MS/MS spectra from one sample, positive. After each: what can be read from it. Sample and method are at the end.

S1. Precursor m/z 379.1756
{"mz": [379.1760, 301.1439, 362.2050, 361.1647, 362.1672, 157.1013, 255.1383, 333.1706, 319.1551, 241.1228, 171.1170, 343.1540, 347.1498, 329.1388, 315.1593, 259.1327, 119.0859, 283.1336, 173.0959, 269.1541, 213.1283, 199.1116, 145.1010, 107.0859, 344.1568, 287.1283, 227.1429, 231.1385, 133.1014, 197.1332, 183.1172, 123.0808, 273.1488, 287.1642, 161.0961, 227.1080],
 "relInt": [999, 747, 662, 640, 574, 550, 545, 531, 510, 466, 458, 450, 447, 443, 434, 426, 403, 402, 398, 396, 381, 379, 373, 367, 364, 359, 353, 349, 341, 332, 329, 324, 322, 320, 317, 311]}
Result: Likely formula C20H26O7 ([M+H]+, ion C20H27O7+). (p = 0.91). RT 454 s.
Ranked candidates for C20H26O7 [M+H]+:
- COC(=O)CC1OC(=O)C=C2C3(C)CCCC(C)(C(C)=O)C3C(O)C3OC213: 0.15
- COC1C2OC(=O)C(C2C(C)C)C2C3OC3C3(CC(C(C)=O)C(=O)O3)C12C (in silico): 0.03
- none of these: 0.82

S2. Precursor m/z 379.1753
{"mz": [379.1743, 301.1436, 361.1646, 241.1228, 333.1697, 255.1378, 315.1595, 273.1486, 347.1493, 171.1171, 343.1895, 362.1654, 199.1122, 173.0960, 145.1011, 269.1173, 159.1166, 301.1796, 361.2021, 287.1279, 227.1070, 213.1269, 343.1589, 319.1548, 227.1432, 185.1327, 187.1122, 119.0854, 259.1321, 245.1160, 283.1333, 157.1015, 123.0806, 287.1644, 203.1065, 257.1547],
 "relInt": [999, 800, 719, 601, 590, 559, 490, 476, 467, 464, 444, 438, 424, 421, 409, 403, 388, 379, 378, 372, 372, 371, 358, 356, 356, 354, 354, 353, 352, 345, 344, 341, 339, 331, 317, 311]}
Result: Likely formula C20H26O7 ([M+H]+, ion C20H27O7+). (p = 0.91). RT 460 s.
Ranked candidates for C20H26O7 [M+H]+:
- COC(=O)CC1OC(=O)C=C2C3(C)CCCC(C)(C(C)=O)C3C(O)C3OC213: 0.11
- COC1C2OC(=O)C(C2C(C)C)C2C3OC3C3(CC(C(C)=O)C(=O)O3)C12C (in silico): 0.05
- COC(=O)C1C2C3(CC(O)C(O)C2(C)C(=O)O3)C2CCC3(C)CC12CC3=O: 0.03
- none of these: 0.81

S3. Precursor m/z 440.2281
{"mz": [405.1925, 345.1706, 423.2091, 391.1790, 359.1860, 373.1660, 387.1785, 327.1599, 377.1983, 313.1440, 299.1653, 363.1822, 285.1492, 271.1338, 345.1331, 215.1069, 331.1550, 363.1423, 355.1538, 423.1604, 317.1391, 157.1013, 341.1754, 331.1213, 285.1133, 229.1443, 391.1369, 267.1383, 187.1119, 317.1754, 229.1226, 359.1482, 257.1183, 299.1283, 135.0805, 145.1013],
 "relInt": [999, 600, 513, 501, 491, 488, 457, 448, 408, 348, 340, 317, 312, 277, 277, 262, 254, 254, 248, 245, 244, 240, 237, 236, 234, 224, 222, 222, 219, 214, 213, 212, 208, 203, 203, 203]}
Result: Fragment formulas: 405.1925 C22H29O7+, 373.1660 C21H25O6+, 359.1860 C21H27O5+, 345.1706 C20H25O5+. Likely formula C22H30O8 ([M+NH4]+, ion C22H34NO8+). (p = 0.95). RT 466 s.

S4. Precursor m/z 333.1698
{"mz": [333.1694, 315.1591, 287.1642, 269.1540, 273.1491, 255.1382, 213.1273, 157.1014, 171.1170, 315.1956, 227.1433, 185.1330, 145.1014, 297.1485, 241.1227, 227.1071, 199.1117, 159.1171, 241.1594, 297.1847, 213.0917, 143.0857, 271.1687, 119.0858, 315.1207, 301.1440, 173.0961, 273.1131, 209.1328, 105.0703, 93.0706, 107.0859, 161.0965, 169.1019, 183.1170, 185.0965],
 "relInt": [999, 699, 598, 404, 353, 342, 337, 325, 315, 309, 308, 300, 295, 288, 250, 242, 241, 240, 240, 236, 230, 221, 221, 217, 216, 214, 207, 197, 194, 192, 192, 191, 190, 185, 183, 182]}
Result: The ion is C19H25O5+. (p = 1.00). RT 461 s.

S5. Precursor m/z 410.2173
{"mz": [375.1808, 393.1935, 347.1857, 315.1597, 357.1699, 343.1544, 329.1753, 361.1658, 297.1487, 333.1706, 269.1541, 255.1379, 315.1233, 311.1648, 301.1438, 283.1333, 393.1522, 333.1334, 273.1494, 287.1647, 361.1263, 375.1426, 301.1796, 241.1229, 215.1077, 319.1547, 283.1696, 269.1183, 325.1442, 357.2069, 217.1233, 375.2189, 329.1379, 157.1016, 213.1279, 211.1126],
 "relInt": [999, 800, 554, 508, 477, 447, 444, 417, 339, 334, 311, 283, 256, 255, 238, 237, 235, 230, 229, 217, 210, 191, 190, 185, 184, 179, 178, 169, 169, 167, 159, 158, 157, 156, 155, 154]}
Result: Likely formula C21H28O7 ([M+NH4]+, ion C21H32NO7+). (p = 0.96). RT 468 s.

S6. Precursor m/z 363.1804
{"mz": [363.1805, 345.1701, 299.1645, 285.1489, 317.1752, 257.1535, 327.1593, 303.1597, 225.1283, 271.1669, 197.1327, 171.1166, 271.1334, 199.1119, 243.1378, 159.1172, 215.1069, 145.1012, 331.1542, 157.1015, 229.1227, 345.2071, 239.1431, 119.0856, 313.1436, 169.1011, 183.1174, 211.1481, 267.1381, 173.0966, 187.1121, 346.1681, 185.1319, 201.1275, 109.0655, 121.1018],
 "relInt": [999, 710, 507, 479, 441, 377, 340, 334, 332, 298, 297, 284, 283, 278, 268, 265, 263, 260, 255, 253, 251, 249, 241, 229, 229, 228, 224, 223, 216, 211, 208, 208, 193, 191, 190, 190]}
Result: The ion is C20H27O6+. (p = 1.00). RT 465 s.

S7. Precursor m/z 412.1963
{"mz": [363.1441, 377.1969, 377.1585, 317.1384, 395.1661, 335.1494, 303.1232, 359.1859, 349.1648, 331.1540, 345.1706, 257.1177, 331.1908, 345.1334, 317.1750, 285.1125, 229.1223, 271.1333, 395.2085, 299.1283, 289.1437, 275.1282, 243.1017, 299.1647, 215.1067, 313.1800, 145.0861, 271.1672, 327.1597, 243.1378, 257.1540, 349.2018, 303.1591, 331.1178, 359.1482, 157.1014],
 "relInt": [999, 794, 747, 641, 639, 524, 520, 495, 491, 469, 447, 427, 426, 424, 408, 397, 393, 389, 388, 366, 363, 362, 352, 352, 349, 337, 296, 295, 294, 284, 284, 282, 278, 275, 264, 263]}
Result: Likely formula C20H26O8 ([M+NH4]+, ion C20H30NO8+). (p = 0.97). RT 464 s.

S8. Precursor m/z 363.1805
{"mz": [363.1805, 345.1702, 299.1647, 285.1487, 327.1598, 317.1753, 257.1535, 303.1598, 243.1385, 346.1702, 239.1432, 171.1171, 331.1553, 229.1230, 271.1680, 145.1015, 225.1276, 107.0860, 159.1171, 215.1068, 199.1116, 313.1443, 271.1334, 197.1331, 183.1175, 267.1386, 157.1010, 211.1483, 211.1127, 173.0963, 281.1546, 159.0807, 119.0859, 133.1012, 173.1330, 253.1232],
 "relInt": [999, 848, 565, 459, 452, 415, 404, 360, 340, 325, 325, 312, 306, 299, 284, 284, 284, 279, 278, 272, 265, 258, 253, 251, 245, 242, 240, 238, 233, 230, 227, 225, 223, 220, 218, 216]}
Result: Fragment formulas: 345.1702 C20H25O5+, 327.1598 C20H23O4+, 317.1753 C19H25O4+, 303.1598 C18H23O4+, 299.1647 C19H23O3+, 285.1487 C18H21O3+. The ion is C20H27O6+. (p = 1.00). RT 460 s.

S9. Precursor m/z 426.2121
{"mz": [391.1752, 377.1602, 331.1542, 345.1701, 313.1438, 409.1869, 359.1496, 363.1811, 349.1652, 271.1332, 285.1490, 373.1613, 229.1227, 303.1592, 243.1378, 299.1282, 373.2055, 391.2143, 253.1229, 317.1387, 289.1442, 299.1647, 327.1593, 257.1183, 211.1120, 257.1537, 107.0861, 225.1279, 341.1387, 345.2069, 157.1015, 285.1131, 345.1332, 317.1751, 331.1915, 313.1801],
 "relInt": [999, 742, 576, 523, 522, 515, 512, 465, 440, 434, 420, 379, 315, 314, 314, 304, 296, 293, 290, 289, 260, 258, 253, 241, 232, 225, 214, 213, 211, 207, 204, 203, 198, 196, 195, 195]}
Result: Fragment formulas: 409.1869 C21H29O8+, 391.1752 C21H27O7+, 377.1602 C20H25O7+, 345.1701 C20H25O5+, 331.1542 C19H23O5+, 313.1438 C19H21O4+. Likely formula C21H28O8 ([M+NH4]+, ion C21H32NO8+). (p = 0.95). RT 455 s.

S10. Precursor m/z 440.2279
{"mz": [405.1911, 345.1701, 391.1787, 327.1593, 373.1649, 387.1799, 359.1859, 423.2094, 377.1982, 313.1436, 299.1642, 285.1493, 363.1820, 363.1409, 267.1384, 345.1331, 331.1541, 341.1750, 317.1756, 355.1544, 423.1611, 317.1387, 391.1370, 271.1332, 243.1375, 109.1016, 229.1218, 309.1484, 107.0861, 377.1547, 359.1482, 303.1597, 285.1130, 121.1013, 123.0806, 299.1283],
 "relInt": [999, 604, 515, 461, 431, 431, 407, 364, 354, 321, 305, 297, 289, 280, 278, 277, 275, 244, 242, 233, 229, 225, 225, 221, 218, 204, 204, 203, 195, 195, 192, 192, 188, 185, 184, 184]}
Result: Peaks explained: 405.1911 C22H29O7+, 377.1982 C21H29O6+, 373.1649 C21H25O6+, 359.1859 C21H27O5+, 345.1701 C20H25O5+, 327.1593 C20H23O4+. Likely formula C22H30O8 ([M+NH4]+, ion C22H34NO8+). (p = 0.98). RT 460 s.

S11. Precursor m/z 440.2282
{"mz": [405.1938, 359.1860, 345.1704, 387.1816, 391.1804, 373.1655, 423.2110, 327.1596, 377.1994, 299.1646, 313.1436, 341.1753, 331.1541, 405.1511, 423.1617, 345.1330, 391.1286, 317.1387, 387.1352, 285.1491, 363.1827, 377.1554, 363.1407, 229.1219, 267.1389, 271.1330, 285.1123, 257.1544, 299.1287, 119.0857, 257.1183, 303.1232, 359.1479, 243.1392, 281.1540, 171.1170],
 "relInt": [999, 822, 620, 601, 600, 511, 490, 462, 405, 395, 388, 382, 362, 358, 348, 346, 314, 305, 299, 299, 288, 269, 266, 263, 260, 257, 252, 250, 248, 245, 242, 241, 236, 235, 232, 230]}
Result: Likely formula C22H30O8 ([M+NH4]+, ion C22H34NO8+). (p = 0.96). RT 453 s.

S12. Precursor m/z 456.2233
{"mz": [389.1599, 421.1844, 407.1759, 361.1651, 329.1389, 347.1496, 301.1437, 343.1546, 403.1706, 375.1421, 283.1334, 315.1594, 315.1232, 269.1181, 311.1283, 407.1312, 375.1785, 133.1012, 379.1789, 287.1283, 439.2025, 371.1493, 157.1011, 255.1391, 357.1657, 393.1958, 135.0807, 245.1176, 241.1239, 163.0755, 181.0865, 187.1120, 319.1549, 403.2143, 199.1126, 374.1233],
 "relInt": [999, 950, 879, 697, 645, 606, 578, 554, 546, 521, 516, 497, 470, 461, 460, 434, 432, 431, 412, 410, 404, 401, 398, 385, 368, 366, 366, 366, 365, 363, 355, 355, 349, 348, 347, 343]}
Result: Likely formula C22H30O9 ([M+NH4]+, ion C22H34NO9+). (p = 0.97). RT 456 s.

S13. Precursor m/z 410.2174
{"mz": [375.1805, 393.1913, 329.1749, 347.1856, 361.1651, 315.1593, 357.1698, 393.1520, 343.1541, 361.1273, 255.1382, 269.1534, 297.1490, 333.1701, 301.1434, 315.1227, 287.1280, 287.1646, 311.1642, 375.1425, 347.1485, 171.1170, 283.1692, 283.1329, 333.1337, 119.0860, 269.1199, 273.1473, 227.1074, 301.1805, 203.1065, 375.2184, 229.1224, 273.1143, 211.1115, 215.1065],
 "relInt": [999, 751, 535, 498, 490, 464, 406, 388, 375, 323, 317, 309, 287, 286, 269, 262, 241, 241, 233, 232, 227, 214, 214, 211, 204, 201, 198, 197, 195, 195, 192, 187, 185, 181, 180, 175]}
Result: Likely formula C21H28O7 ([M+NH4]+, ion C21H32NO7+). (p = 0.95). RT 459 s.

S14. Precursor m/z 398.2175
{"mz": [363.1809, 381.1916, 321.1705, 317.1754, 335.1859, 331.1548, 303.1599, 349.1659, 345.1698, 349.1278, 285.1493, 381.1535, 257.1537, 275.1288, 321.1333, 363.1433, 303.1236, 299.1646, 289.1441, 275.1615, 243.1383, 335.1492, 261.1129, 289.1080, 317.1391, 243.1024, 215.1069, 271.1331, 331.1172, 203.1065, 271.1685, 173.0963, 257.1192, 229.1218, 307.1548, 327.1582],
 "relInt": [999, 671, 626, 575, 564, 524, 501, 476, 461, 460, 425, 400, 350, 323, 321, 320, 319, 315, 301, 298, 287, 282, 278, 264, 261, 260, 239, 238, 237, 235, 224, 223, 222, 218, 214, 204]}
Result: Main product ions: 381.1916 C20H29O7+, 363.1809 C20H27O6+, 335.1859 C19H27O5+, 331.1548 C19H23O5+, 321.1705 C18H25O5+, 317.1754 C19H25O4+. Likely formula C20H28O7 ([M+NH4]+, ion C20H32NO7+). (p = 0.97). RT 463 s.

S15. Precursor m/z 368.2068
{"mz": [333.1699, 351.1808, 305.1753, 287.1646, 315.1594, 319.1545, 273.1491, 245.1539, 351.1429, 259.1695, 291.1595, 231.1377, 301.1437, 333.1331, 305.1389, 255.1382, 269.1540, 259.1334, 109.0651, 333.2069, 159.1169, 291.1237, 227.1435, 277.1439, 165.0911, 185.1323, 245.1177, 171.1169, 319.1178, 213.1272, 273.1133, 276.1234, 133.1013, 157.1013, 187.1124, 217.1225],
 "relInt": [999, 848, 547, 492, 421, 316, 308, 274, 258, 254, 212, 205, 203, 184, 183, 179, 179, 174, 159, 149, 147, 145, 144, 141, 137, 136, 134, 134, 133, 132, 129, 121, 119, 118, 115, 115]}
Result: Likely formula C19H26O6 ([M+NH4]+, ion C19H30NO6+). (p = 0.95). RT 457 s.

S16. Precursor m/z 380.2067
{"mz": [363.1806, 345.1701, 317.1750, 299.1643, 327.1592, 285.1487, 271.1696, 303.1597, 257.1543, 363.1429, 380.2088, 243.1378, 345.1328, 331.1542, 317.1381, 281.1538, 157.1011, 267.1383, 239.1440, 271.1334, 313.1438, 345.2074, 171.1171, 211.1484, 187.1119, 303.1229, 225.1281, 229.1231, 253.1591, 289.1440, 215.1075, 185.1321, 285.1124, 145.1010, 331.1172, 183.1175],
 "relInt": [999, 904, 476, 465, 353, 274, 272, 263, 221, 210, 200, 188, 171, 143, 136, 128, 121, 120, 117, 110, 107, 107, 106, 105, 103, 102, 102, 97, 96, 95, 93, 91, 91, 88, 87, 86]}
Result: Likely formula C20H26O6 ([M+NH4]+, ion C20H30NO6+). (p = 0.97). RT 453 s.

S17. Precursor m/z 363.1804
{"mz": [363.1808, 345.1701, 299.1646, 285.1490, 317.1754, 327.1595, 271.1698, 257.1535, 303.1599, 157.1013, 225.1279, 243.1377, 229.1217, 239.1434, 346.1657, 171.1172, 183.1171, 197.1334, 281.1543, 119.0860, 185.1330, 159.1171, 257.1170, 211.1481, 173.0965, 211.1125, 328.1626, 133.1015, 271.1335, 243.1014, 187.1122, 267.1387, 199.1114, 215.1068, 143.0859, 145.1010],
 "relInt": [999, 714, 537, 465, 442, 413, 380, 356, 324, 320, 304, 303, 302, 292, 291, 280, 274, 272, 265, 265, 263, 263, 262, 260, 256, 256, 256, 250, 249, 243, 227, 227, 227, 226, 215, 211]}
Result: Fragments: 345.1701 C20H25O5+, 299.1646 C19H23O3+, 285.1490 C18H21O3+. The ion is C20H27O6+. (p = 1.00). RT 454 s.

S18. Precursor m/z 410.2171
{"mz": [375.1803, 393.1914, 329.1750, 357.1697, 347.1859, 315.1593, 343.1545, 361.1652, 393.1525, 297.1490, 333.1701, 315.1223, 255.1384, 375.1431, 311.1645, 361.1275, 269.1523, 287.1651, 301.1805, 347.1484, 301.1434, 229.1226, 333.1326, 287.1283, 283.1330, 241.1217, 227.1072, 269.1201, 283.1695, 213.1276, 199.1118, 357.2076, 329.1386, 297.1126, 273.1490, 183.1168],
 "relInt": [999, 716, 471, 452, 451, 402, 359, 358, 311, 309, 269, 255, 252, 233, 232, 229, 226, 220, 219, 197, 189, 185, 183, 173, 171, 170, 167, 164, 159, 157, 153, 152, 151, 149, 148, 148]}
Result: Likely formula C21H28O7 ([M+NH4]+, ion C21H32NO7+). (p = 0.97). RT 453 s.

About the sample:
Source given for the study: environmental samples
Acquired on: Q Exactive
Preparation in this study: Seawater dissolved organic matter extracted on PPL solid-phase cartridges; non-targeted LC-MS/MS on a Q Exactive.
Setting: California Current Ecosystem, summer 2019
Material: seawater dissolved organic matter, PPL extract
Extract: PPL solid-phase extraction
Title: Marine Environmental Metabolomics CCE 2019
